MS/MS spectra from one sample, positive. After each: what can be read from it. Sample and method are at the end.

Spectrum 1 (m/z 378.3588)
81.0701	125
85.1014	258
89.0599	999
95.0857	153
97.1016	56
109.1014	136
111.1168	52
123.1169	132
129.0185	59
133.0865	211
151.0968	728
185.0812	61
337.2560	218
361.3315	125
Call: C21H48NO4+; most likely C21H44O4 as [M+NH4]+. No structure assigned. RT 11.6 min.
Fragment ions: m/z 81.0701 C6H9+ | m/z 85.1014 C6H13+ | m/z 95.0857 C7H11+ | m/z 97.1016 C7H13+ | m/z 109.1014 C8H13+ | m/z 111.1168 C8H15+ | m/z 123.1169 C9H15+ | m/z 151.0968 C6H15O4+ | m/z 361.3315 C21H45O4+ loss of NH3
Chance of each structure for C21H44O4 [M+NH4]+: 2-[2-(2-pentadecoxyethoxy)ethoxy]ethanol, CCCCCCCCCCCCCCCOCCOCCOCCO 0.46 | something else 0.54

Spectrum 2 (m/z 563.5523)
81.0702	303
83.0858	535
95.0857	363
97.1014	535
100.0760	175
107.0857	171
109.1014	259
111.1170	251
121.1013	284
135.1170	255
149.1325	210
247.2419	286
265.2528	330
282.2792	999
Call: Ion formula C36H71N2O2+; adduct and structure open. RT 11.2 min.
Fragment ions: m/z 81.0702 C6H9+ | m/z 83.0858 C6H11+ | m/z 95.0857 C7H11+ | m/z 97.1014 C7H13+ | m/z 100.0760 C5H10NO+ | m/z 107.0857 C8H11+ | m/z 109.1014 C8H13+ | m/z 111.1170 C8H15+ | m/z 121.1013 C9H13+ | m/z 135.1170 C10H15+ | m/z 149.1325 C11H17+ | m/z 247.2419 C18H31+ | m/z 265.2528 C18H33O+ | m/z 282.2792 C18H36NO+

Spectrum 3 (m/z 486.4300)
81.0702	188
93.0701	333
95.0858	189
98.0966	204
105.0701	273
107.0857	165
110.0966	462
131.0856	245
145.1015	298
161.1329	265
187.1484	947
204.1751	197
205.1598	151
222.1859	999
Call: Ion formula C32H56NO2+; adduct and structure open. RT 12.4 min.
Fragment ions: m/z 81.0702 C6H9+ | m/z 93.0701 C7H9+ | m/z 95.0858 C7H11+ | m/z 98.0966 C6H12N+ | m/z 105.0701 C8H9+ | m/z 107.0857 C8H11+ | m/z 110.0966 C7H12N+ | m/z 131.0856 C10H11+ | m/z 145.1015 C11H13+ | m/z 161.1329 C12H17+ | m/z 187.1484 C14H19+ | m/z 204.1751 C14H22N+ | m/z 205.1598 C14H21O+ | m/z 222.1859 C14H24NO+

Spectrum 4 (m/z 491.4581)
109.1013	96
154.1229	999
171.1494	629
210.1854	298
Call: Ion formula C31H59N2O2+; adduct and structure open. RT 12.4 min.
Fragment ions: m/z 109.1013 C8H13+ | m/z 154.1229 C9H16NO+ | m/z 171.1494 C9H19N2O+ | m/z 210.1854 C13H24NO+

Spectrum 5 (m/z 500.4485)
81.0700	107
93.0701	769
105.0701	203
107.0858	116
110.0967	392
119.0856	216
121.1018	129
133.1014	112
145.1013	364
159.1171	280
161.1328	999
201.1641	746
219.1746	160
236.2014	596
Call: Ion formula C33H58NO2+; adduct and structure open. RT 12.5 min.
Fragment ions: m/z 81.0700 C6H9+ | m/z 93.0701 C7H9+ | m/z 105.0701 C8H9+ | m/z 107.0858 C8H11+ | m/z 110.0967 C7H12N+ | m/z 119.0856 C9H11+ | m/z 121.1018 C9H13+ | m/z 133.1014 C10H13+ | m/z 145.1013 C11H13+ | m/z 159.1171 C12H15+ | m/z 161.1328 C12H17+ | m/z 201.1641 C15H21+ | m/z 219.1746 C15H23O+ | m/z 236.2014 C15H26NO+

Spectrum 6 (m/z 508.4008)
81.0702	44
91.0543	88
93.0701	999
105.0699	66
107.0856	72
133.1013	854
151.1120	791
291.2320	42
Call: Ion formula probably C30H54NO5+. RT 11.4 min.
Fragment ions: m/z 81.0702 C6H9+ | m/z 91.0543 C7H7+ | m/z 93.0701 C7H9+ | m/z 105.0699 C8H9+ | m/z 107.0856 C8H11+ | m/z 133.1013 C10H13+ | m/z 151.1120 C10H15O+ | m/z 291.2320 C19H31O2+

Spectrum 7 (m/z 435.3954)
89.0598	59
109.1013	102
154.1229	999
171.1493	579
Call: Ion formula C27H51N2O2+; adduct and structure open. RT 11.3 min.
Fragment ions: m/z 109.1013 C8H13+ | m/z 154.1229 C9H16NO+ | m/z 171.1493 C9H19N2O+

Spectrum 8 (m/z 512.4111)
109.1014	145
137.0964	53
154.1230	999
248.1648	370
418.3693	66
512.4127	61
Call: Ion formula C33H54NO3+; adduct and structure open. RT 12.3 min.
Fragment ions: m/z 109.1014 C8H13+ | m/z 137.0964 C9H13O+ | m/z 154.1230 C9H16NO+ | m/z 248.1648 C15H22NO2+ | m/z 418.3693 C27H48NO2+ loss of C6H6O | m/z 512.4127 precursor

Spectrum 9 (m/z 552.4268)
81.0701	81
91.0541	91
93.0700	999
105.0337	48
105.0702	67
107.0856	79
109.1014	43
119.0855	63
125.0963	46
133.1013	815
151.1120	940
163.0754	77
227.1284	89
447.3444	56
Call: Ion formula probably C32H58NO6+. RT 11.4 min.
Fragment ions: m/z 81.0701 C6H9+ | m/z 91.0541 C7H7+ | m/z 93.0700 C7H9+ | m/z 105.0337 C7H5O+ | m/z 105.0702 C8H9+ | m/z 107.0856 C8H11+ | m/z 109.1014 C8H13+ | m/z 119.0855 C9H11+ | m/z 125.0963 C8H13O+ | m/z 133.1013 C10H13+ | m/z 151.1120 C10H15O+ | m/z 163.0754 C10H11O2+ | m/z 227.1284 C12H19O4+

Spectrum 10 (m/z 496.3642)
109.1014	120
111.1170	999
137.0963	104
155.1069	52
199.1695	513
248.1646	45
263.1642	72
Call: Precursor ion composition C28H50NO6+; no structure assigned. RT 11.4 min.
Fragment ions: m/z 109.1014 C8H13+ | m/z 111.1170 C8H15+ | m/z 137.0963 C9H13O+ | m/z 155.1069 C9H15O2+ | m/z 199.1695 C12H23O2+ | m/z 248.1646 C15H22NO2+ | m/z 263.1642 C16H23O3+

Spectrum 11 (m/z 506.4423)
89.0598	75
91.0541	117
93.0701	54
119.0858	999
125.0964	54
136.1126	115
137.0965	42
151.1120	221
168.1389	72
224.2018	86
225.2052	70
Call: Best formula C28H56O6 as [M+NH4]+; not identified further. RT 12.3 min.
Fragment ions: m/z 91.0541 C7H7+ | m/z 93.0701 C7H9+ | m/z 119.0858 C9H11+ | m/z 125.0964 C8H13O+ | m/z 137.0965 C9H13O+ | m/z 151.1120 C10H15O+ | m/z 168.1389 C10H18NO+ | m/z 224.2018 C14H26NO+

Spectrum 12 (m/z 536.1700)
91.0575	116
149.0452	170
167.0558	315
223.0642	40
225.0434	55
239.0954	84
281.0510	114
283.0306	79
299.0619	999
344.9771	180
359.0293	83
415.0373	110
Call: No confident match or formula. RT 12.3 min.

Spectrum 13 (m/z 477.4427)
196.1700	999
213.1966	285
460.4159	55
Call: Ion formula probably C30H57N2O2+. RT 11.7 min.
Fragment ions: m/z 196.1700 C12H22NO+ | m/z 213.1966 C12H25N2O+ | m/z 460.4159 C30H54NO2+ loss of NH3

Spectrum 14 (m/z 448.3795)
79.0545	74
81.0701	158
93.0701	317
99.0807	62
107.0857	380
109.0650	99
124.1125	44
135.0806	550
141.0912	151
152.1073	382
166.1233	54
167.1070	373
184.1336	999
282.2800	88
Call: Ion formula probably C28H50NO3+. RT 11.8 min.
Fragment ions: m/z 79.0545 C6H7+ | m/z 81.0701 C6H9+ | m/z 93.0701 C7H9+ | m/z 99.0807 C6H11O+ | m/z 107.0857 C8H11+ | m/z 109.0650 C7H9O+ | m/z 124.1125 C8H14N+ | m/z 135.0806 C9H11O+ | m/z 141.0912 C8H13O2+ | m/z 152.1073 C9H14NO+ | m/z 166.1233 C10H16NO+ | m/z 167.1070 C10H15O2+ | m/z 184.1336 C10H18NO2+ | m/z 282.2800 C18H36NO+

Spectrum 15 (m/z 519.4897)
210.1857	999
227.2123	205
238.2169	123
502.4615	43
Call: Ion formula C33H63N2O2+; adduct and structure open. RT 12.7 min.
Fragment ions: m/z 210.1857 C13H24NO+ | m/z 227.2123 C13H27N2O+ | m/z 238.2169 C15H28NO+ | m/z 502.4615 C33H60NO2+ loss of NH3

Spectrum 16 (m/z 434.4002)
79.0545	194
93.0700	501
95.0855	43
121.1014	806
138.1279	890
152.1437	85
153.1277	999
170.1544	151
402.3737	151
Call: C28H52NO2+; most likely C28H51NO2 as [M+H]+. No structure assigned. RT 12.4 min.
Fragment ions: m/z 79.0545 C6H7+ | m/z 93.0700 C7H9+ | m/z 95.0855 C7H11+ | m/z 121.1014 C9H13+ | m/z 138.1279 C9H16N+ | m/z 152.1437 C10H18N+ | m/z 153.1277 C10H17O+ | m/z 170.1544 C10H20NO+ | m/z 402.3737 C27H48NO+ loss of CH4O

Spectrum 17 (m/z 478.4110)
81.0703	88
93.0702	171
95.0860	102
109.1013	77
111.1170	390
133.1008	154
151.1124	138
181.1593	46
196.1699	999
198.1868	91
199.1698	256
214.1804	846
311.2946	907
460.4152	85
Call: Ion formula C26H56NO6+; adduct and structure open. RT 12.0 min.
Fragment ions: m/z 81.0703 C6H9+ | m/z 93.0702 C7H9+ | m/z 95.0860 C7H11+ | m/z 109.1013 C8H13+ | m/z 111.1170 C8H15+ | m/z 133.1008 C10H13+ | m/z 151.1124 C10H15O+ | m/z 181.1593 C12H21O+ | m/z 196.1699 C12H22NO+ | m/z 199.1698 C12H23O2+ | m/z 214.1804 C12H24NO2+

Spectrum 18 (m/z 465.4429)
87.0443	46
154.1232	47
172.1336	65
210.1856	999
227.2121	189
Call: Ion formula C29H57N2O2+; adduct and structure open. RT 11.9 min.
Fragment ions: m/z 87.0443 C4H7O2+ | m/z 154.1232 C9H16NO+ | m/z 172.1336 C9H18NO2+ | m/z 210.1856 C13H24NO+ | m/z 227.2121 C13H27N2O+

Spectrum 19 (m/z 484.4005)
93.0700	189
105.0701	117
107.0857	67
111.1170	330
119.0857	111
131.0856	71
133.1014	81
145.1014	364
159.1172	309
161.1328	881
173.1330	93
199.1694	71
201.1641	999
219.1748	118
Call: Ion formula probably C28H54NO5+. RT 11.5 min.
Fragment ions: m/z 93.0700 C7H9+ | m/z 105.0701 C8H9+ | m/z 107.0857 C8H11+ | m/z 111.1170 C8H15+ | m/z 119.0857 C9H11+ | m/z 131.0856 C10H11+ | m/z 133.1014 C10H13+ | m/z 145.1014 C11H13+ | m/z 159.1172 C12H15+ | m/z 161.1328 C12H17+ | m/z 173.1330 C13H17+ | m/z 199.1694 C12H23O2+ | m/z 201.1641 C15H21+ | m/z 219.1748 C15H23O+

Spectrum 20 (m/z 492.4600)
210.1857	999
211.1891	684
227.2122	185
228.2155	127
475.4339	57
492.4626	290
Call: Unassigned. RT 11.9 min.

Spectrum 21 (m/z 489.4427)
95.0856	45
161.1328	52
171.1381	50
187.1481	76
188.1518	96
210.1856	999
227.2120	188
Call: Ion formula C31H57N2O2+; adduct and structure open. RT 11.6 min.
Fragment ions: m/z 95.0856 C7H11+ | m/z 161.1328 C12H17+ | m/z 171.1381 C10H19O2+ | m/z 187.1481 C14H19+ | m/z 210.1856 C13H24NO+ | m/z 227.2120 C13H27N2O+

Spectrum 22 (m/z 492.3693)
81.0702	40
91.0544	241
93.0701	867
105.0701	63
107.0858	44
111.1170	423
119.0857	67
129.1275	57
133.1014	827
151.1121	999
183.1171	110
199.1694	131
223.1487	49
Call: Ion formula C29H50NO5+; adduct and structure open. RT 11.3 min.
Fragment ions: m/z 81.0702 C6H9+ | m/z 91.0544 C7H7+ | m/z 93.0701 C7H9+ | m/z 105.0701 C8H9+ | m/z 107.0858 C8H11+ | m/z 111.1170 C8H15+ | m/z 119.0857 C9H11+ | m/z 129.1275 C8H17O+ | m/z 133.1014 C10H13+ | m/z 151.1121 C10H15O+ | m/z 183.1171 C14H15+ | m/z 199.1694 C12H23O2+ | m/z 223.1487 C17H19+

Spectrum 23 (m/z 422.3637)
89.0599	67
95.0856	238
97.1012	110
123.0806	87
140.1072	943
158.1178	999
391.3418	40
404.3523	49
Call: C26H48NO3+; most likely C26H47NO3 as [M+H]+. No structure assigned. RT 11.3 min.
Fragment ions: m/z 95.0856 C7H11+ | m/z 97.1012 C7H13+ | m/z 123.0806 C8H11O+ | m/z 140.1072 C8H14NO+ | m/z 158.1178 C8H16NO2+ | m/z 404.3523 C26H46NO2+ loss of H2O

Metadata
Source given for the study: environmental samples
Mass spectrometer: Q Exactive
Sample: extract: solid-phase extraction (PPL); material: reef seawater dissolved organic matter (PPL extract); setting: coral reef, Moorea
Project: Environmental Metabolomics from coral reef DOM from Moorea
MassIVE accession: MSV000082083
